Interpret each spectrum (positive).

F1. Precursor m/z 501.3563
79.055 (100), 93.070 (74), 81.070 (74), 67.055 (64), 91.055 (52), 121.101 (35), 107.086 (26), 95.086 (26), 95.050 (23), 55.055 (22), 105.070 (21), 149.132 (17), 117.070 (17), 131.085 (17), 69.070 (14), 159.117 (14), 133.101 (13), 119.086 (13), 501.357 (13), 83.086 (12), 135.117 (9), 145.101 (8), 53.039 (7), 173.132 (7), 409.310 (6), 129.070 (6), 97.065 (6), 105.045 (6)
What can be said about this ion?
Composition C31H49O5+; not identified further. (p = 0.91). It comes off at 16.5 min.
Fragment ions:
m/z 53.039 C4H5+
m/z 55.055 C4H7+
m/z 67.055 C5H7+
m/z 69.070 C5H9+
m/z 79.055 C6H7+
m/z 81.070 C6H9+
m/z 83.086 C6H11+
m/z 91.055 C7H7+
m/z 93.070 C7H9+
m/z 95.050 C6H7O+
m/z 95.086 C7H11+
m/z 97.065 C6H9O+
m/z 105.070 C8H9+
m/z 107.086 C8H11+
m/z 117.070 C9H9+
m/z 119.086 C9H11+
m/z 121.101 C9H13+
m/z 129.070 C10H9+
m/z 131.085 C10H11+
m/z 133.101 C10H13+
m/z 135.117 C10H15+
m/z 145.101 C11H13+
m/z 149.132 C11H17+
m/z 159.117 C12H15+
m/z 173.132 C13H17+
m/z 409.310 C28H41O2+ (C3H8O3 lost)
m/z 501.357 C31H49O5+ precursor

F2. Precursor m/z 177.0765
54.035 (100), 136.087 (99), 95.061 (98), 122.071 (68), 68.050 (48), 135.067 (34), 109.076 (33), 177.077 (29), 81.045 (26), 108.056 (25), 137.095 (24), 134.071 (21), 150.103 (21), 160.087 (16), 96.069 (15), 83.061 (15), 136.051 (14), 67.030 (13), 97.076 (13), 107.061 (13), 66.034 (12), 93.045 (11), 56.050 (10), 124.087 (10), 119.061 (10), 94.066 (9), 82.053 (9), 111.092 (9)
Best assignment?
Composition C8H9N4O+; not identified further. (p = 0.93). It comes off at 16.7 min.
Fragment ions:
m/z 54.035 C3H4N+
m/z 56.050 C3H6N+
m/z 66.034 C4H4N+
m/z 67.030 C3H3N2+
m/z 68.050 C4H6N+
m/z 81.045 C4H5N2+ (C4H4N2O lost)
m/z 83.061 C4H7N2+ (C4H2N2O lost)
m/z 93.045 C5H5N2+ (C3H4N2O lost)
m/z 94.066 C6H8N+ (C2HN3O lost)
m/z 95.061 C5H7N2+ (C3H2N2O lost)
m/z 107.061 C6H7N2+ (C2H2N2O lost)
m/z 108.056 C5H6N3+ (C3H3NO lost)
m/z 109.076 C6H9N2+ (C2N2O lost)
m/z 119.061 C7H7N2+ (CH2N2O lost)
m/z 122.071 C6H8N3+ (C2HNO lost)
m/z 134.071 C7H8N3+ (HNCO lost)
m/z 135.067 C6H7N4+ (C2H2O lost)
m/z 136.051 C6H6N3O+ (C2H3N lost)
m/z 177.077 C8H9N4O+ precursor

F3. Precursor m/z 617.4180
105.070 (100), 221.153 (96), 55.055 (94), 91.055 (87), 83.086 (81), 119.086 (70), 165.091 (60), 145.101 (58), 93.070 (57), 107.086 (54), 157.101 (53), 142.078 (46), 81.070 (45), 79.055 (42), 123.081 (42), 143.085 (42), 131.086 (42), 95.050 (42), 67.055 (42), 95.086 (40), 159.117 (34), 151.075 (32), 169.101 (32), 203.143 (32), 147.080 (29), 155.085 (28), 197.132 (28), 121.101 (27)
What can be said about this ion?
Tentative composition C40H57O5+. (p = 0.77). It comes off at 17.1 min.
Fragment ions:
m/z 55.055 C4H7+
m/z 67.055 C5H7+
m/z 79.055 C6H7+
m/z 81.070 C6H9+
m/z 83.086 C6H11+
m/z 91.055 C7H7+
m/z 93.070 C7H9+
m/z 95.050 C6H7O+
m/z 95.086 C7H11+
m/z 105.070 C8H9+
m/z 107.086 C8H11+
m/z 119.086 C9H11+
m/z 121.101 C9H13+
m/z 123.081 C8H11O+
m/z 131.086 C10H11+
m/z 142.078 C11H10+•
m/z 143.085 C11H11+
m/z 145.101 C11H13+
m/z 147.080 C10H11O+
m/z 151.075 C9H11O2+
m/z 155.085 C12H11+
m/z 157.101 C12H13+
m/z 159.117 C12H15+
m/z 165.091 C10H13O2+
m/z 169.101 C13H13+
m/z 197.132 C15H17+
m/z 203.143 C14H19O+
m/z 221.153 C14H21O2+

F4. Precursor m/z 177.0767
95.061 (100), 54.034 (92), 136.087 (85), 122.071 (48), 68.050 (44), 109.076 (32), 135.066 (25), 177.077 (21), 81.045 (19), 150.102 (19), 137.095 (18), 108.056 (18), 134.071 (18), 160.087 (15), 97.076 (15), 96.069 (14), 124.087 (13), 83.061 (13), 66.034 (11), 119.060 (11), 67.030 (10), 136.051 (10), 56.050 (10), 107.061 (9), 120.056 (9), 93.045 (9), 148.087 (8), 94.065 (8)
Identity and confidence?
Composition C8H9N4O+; not identified further. (p = 0.93). It comes off at 17.5 min.
Fragment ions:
m/z 54.034 C3H4N+
m/z 56.050 C3H6N+
m/z 66.034 C4H4N+
m/z 67.030 C3H3N2+
m/z 68.050 C4H6N+
m/z 81.045 C4H5N2+ (C4H4N2O lost)
m/z 83.061 C4H7N2+ (C4H2N2O lost)
m/z 93.045 C5H5N2+ (C3H4N2O lost)
m/z 94.065 C6H8N+ (C2HN3O lost)
m/z 95.061 C5H7N2+ (C3H2N2O lost)
m/z 107.061 C6H7N2+ (C2H2N2O lost)
m/z 108.056 C5H6N3+ (C3H3NO lost)
m/z 109.076 C6H9N2+ (C2N2O lost)
m/z 119.060 C7H7N2+ (CH2N2O lost)
m/z 120.056 C6H6N3+ (C2H3NO lost)
m/z 122.071 C6H8N3+ (C2HNO lost)
m/z 134.071 C7H8N3+ (HNCO lost)
m/z 135.066 C6H7N4+ (C2H2O lost)
m/z 136.051 C6H6N3O+ (C2H3N lost)
m/z 177.077 C8H9N4O+ precursor

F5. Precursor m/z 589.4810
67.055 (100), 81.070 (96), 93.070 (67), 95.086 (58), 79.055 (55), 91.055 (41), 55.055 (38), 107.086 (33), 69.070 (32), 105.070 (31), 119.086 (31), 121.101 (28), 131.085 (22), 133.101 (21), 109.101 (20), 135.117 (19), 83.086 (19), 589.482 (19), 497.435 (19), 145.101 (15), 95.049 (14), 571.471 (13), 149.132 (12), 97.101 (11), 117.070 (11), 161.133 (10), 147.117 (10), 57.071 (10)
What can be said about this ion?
Ion C37H65O5+; neutral C37H64O5, RDBE 6; structure open. It comes off at 19.1 min.
Fragment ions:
m/z 55.055 C4H7+
m/z 57.071 C4H9+
m/z 67.055 C5H7+
m/z 69.070 C5H9+
m/z 79.055 C6H7+
m/z 81.070 C6H9+
m/z 83.086 C6H11+
m/z 91.055 C7H7+
m/z 93.070 C7H9+
m/z 95.049 C6H7O+
m/z 95.086 C7H11+
m/z 97.101 C7H13+
m/z 105.070 C8H9+
m/z 107.086 C8H11+
m/z 109.101 C8H13+
m/z 117.070 C9H9+
m/z 119.086 C9H11+
m/z 121.101 C9H13+
m/z 131.085 C10H11+
m/z 133.101 C10H13+
m/z 135.117 C10H15+
m/z 145.101 C11H13+
m/z 147.117 C11H15+
m/z 149.132 C11H17+
m/z 161.133 C12H17+
m/z 497.435 C34H57O2+ (C3H8O3 lost)
m/z 571.471 C37H63O4+ (H2O lost)
m/z 589.482 C37H65O5+ precursor

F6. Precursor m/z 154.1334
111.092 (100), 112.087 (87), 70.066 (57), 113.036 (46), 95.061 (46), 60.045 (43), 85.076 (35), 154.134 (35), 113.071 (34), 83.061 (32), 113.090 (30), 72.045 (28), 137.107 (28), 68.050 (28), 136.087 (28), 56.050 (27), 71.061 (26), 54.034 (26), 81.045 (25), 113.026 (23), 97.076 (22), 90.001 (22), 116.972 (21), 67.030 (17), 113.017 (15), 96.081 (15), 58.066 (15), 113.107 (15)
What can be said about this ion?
Composition C8H16N3+; not identified further. (p = 0.99). It comes off at 20.0 min.
Fragment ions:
m/z 54.034 C3H4N+
m/z 56.050 C3H6N+ (C5H10N2 lost)
m/z 58.066 C3H8N+ (C5H8N2 lost)
m/z 67.030 C3H3N2+ (C5H13N lost)
m/z 68.050 C4H6N+ (C4H10N2 lost)
m/z 70.066 C4H8N+ (C4H8N2 lost)
m/z 71.061 C3H7N2+ (C5H9N lost)
m/z 81.045 C4H5N2+ (C4H11N lost)
m/z 83.061 C4H7N2+ (C4H9N lost)
m/z 85.076 C4H9N2+ (C4H7N lost)
m/z 95.061 C5H7N2+ (C3H9N lost)
m/z 96.081 C6H10N+ (C2H6N2 lost)
m/z 97.076 C5H9N2+ (C3H7N lost)
m/z 111.092 C6H11N2+ (C2H5N lost)
m/z 112.087 C5H10N3+ (C3H6 lost)
m/z 113.107 C6H13N2+ (C2H3N lost)
m/z 137.107 C8H13N2+ (NH3 lost)
m/z 154.134 C8H16N3+ precursor

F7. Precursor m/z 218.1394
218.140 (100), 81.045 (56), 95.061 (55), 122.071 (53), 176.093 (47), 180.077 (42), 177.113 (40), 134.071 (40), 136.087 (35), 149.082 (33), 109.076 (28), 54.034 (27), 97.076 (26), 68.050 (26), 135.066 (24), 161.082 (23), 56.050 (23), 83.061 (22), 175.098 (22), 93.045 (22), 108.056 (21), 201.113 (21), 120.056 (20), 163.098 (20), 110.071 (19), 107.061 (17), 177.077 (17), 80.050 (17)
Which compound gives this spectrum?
Composition C11H16N5+; not identified further. This ion alone may not settle the call. (p = 0.98). It comes off at 20.1 min.
Fragment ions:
m/z 54.034 C3H4N+
m/z 56.050 C3H6N+
m/z 68.050 C4H6N+
m/z 80.050 C5H6N+
m/z 81.045 C4H5N2+
m/z 83.061 C4H7N2+
m/z 93.045 C5H5N2+
m/z 95.061 C5H7N2+
m/z 97.076 C5H9N2+
m/z 107.061 C6H7N2+
m/z 108.056 C5H6N3+
m/z 109.076 C6H9N2+
m/z 110.071 C5H8N3+
m/z 120.056 C6H6N3+ (C5H10N2 lost)
m/z 122.071 C6H8N3+ (C5H8N2 lost)
m/z 134.071 C7H8N3+ (C4H8N2 lost)
m/z 135.066 C6H7N4+ (C5H9N lost)
m/z 136.087 C7H10N3+ (C4H6N2 lost)
m/z 149.082 C7H9N4+ (C4H7N lost)
m/z 161.082 C8H9N4+ (C3H7N lost)
m/z 163.098 C8H11N4+ (C3H5N lost)
m/z 175.098 C9H11N4+ (C2H5N lost)
m/z 176.093 C8H10N5+ (C3H6 lost)
m/z 201.113 C11H13N4+ (NH3 lost)
m/z 218.140 C11H16N5+ precursor

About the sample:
Source: Arabidopsis thaliana
MS platform: Q Exactive
Study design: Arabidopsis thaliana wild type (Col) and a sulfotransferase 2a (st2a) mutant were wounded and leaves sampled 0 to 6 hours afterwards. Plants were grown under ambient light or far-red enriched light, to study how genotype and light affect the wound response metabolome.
Run details: genotype: sulfotransferase 2a mutant; extract: methanol-water (1:1); method: C18 reverse phase, positive ESI, Q Exactive; treatment: wounding; material: leaves; time: 0 h after wounding; setting: far-red enriched light
Project: Athaliana WT mutant 0-6h positive mode
